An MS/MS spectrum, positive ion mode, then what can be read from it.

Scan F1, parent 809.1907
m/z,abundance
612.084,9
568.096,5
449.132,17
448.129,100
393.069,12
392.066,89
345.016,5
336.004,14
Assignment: No confident match or formula. RT 261 s.

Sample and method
Species: Alternaria
Acquired on: Q Exactive
Study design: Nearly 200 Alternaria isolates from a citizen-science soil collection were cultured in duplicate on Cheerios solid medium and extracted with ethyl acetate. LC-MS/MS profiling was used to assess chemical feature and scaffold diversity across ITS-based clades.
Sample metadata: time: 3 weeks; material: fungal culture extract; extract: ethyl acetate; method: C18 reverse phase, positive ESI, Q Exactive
Data set: Chemical and Genetic Fungal Diversity
